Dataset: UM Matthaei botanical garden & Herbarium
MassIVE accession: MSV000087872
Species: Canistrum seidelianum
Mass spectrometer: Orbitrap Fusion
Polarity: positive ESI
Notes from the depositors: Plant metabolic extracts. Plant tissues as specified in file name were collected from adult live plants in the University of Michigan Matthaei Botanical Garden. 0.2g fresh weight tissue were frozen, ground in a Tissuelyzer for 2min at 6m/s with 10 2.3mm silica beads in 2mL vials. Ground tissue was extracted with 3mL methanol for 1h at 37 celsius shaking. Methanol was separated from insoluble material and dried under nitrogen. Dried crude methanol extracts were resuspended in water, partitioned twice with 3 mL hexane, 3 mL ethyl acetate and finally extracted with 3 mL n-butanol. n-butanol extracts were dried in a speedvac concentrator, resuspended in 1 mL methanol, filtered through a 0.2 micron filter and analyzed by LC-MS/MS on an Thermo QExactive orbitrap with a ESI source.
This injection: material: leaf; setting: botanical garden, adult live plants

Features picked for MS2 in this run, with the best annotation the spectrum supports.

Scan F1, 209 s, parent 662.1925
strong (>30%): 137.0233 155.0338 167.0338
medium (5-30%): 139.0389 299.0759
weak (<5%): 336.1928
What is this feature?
C27H36NO18+; most likely C27H32O18 as [M+NH4]+. No structure assigned.
Fragment ions: 137.0233: C7H5O3+ | 139.0389: C7H7O3+ | 155.0338: C7H7O4+ | 167.0338: C8H7O4+ | 299.0759: C13H15O8+

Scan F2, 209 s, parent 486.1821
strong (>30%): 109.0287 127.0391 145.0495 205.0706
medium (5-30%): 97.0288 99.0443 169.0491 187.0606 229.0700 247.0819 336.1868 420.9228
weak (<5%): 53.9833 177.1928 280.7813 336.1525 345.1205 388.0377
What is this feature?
C18H32NO14+; most likely C18H28O14 as [M+NH4]+. No structure assigned.
Fragment ions: 97.0288: C5H5O2+ | 99.0443: C5H7O2+ | 109.0287: C6H5O2+ | 127.0391: C6H7O3+ | 145.0495: C6H9O4+ | 169.0491: C8H9O4+ | 187.0606: C8H11O5+ | 205.0706: C8H13O6+ | 229.0700: C10H13O6+ | 247.0819: C10H15O7+
Possible structures for C18H28O14 [M+NH4]+ (probability): CC(=O)OCC1OC(OC2(COC(C)=O)OC(CO)C(O)C2O)C(O)C(OC(C)=O)C1O (0.06) | CC(=O)OCC1OC(CO)(OC2OC(CO)C(O)C(OC(C)=O)C2O)C(O)C1OC(C)=O (0.05) | CC(=O)OCC1OC(OC2(CO)OC(COC(C)=O)C(OC(C)=O)C2O)C(O)C(O)C1O (0.04) | not listed (0.85)

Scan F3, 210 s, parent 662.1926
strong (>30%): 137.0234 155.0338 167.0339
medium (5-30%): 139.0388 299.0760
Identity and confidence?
C27H36NO18+; most likely C27H32O18 as [M+NH4]+. No structure assigned.
Fragment ions: 137.0234: C7H5O3+ | 139.0388: C7H7O3+ | 155.0338: C7H7O4+ | 167.0339: C8H7O4+ | 299.0760: C13H15O8+

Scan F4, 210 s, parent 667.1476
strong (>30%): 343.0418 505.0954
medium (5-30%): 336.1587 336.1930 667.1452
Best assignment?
Composition C27H32NaO18+; not identified further.
Fragment ions: 343.0418: C15H12NaO8+ | 505.0954: C21H22NaO13+ | 667.1452: precursor
Possible structures for C27H32O18 [M+Na]+ (probability): O=C1c2c(O)cc(O)cc2OC(c2cc(O)c(O)c(O)c2)C1OC1OC(CO)C(OC2OC(CO)C(O)C(O)C2O)C(O)C1O (0.10) | not listed (0.90)

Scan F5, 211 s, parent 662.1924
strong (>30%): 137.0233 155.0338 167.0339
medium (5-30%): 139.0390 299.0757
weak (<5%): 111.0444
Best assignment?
C27H36NO18+; most likely C27H32O18 as [M+NH4]+. No structure assigned.
Fragment ions: 111.0444: C6H7O2+ | 137.0233: C7H5O3+ | 139.0390: C7H7O3+ | 155.0338: C7H7O4+ | 167.0339: C8H7O4+ | 299.0757: C13H15O8+

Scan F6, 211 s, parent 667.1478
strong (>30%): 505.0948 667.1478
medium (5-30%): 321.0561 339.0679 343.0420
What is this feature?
C27H32NaO18+; most likely C27H32O18 as [M+Na]+. No structure assigned.
Fragment ions: 339.0679: C13H16NaO9+ | 343.0420: C15H12NaO8+ | 505.0948: C21H22NaO13+ | 667.1478: precursor

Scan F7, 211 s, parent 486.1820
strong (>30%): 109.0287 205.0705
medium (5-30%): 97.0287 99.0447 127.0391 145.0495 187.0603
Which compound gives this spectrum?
C18H32NO14+; most likely C18H28O14 as [M+NH4]+. No structure assigned.
Fragment ions: 97.0287: C5H5O2+ | 99.0447: C5H7O2+ | 109.0287: C6H5O2+ | 127.0391: C6H7O3+ | 145.0495: C6H9O4+ | 187.0603: C8H11O5+ | 205.0705: C8H13O6+
Possible structures for C18H28O14 [M+NH4]+ (probability): CC(=O)OCC1OC(OC2(COC(C)=O)OC(CO)C(O)C2O)C(O)C(OC(C)=O)C1O (0.06) | CC(=O)OCC1OC(CO)(OC2OC(CO)C(O)C(OC(C)=O)C2O)C(O)C1OC(C)=O (0.05) | CC(=O)OCC1OC(OC2(CO)OC(COC(C)=O)C(OC(C)=O)C2O)C(O)C(O)C1O (0.04) | not listed (0.85)

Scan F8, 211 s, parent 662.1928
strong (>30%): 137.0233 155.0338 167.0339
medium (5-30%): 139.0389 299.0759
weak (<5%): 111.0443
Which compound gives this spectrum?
C27H36NO18+; most likely C27H32O18 as [M+NH4]+. No structure assigned.
Fragment ions: 111.0443: C6H7O2+ | 137.0233: C7H5O3+ | 139.0389: C7H7O3+ | 155.0338: C7H7O4+ | 167.0339: C8H7O4+ | 299.0759: C13H15O8+

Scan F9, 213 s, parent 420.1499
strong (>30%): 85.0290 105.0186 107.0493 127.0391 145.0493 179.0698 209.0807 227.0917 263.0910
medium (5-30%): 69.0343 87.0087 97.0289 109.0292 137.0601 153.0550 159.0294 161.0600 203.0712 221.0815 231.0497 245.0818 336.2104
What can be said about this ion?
C17H26NO11+; most likely C17H22O11 as [M+NH4]+. No structure assigned.
Fragment ions: 69.0343: C4H5O+ | 85.0290: C4H5O2+ | 87.0087: C3H3O3+ | 97.0289: C5H5O2+ | 105.0186: C3H5O4+ | 107.0493: C7H7O+ | 109.0292: C6H5O2+ | 127.0391: C6H7O3+ | 137.0601: C8H9O2+ | 145.0493: C6H9O4+ | 153.0550: C8H9O3+ | 159.0294: C6H7O5+ | 161.0600: C10H9O2+ | 179.0698: C10H11O3+ | 203.0712: C12H11O3+ | 209.0807: C11H13O4+ | 221.0815: C12H13O4+ | 227.0917: C11H15O5+ | 231.0497: C9H11O7+ | 245.0818: C14H13O4+ | 263.0910: C14H15O5+
Possible structures for C17H22O11 [M+NH4]+ (probability): O=C(O)CC(=O)OCC1OC(OCCc2ccc(O)c(O)c2)C(O)C(O)C1O (in silico) (0.13) | not listed (0.87)

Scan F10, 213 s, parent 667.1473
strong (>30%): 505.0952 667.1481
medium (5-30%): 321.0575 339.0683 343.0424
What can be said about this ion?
C27H32NaO18+; most likely C27H32O18 as [M+Na]+. No structure assigned.
Fragment ions: 321.0575: C13H14NaO8+ | 339.0683: C13H16NaO9+ | 343.0424: C15H12NaO8+ | 505.0952: C21H22NaO13+ | 667.1481: precursor

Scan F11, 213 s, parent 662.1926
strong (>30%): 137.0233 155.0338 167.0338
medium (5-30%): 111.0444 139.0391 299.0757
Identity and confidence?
C27H36NO18+; most likely C27H32O18 as [M+NH4]+. No structure assigned.
Fragment ions: 111.0444: C6H7O2+ | 137.0233: C7H5O3+ | 139.0391: C7H7O3+ | 155.0338: C7H7O4+ | 167.0338: C8H7O4+ | 299.0757: C13H15O8+

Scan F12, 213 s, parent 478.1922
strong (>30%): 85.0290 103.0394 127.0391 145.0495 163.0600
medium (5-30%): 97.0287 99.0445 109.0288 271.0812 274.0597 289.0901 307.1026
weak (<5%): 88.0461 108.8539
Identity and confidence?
C20H32NO12+; most likely C20H28O12 as [M+NH4]+. No structure assigned.
Fragment ions: 85.0290: C4H5O2+ | 97.0287: C5H5O2+ | 99.0445: C5H7O2+ | 103.0394: C4H7O3+ | 109.0288: C6H5O2+ | 127.0391: C6H7O3+ | 145.0495: C6H9O4+ | 163.0600: C6H11O5+ | 271.0812: C12H15O7+ | 307.1026: C12H19O9+
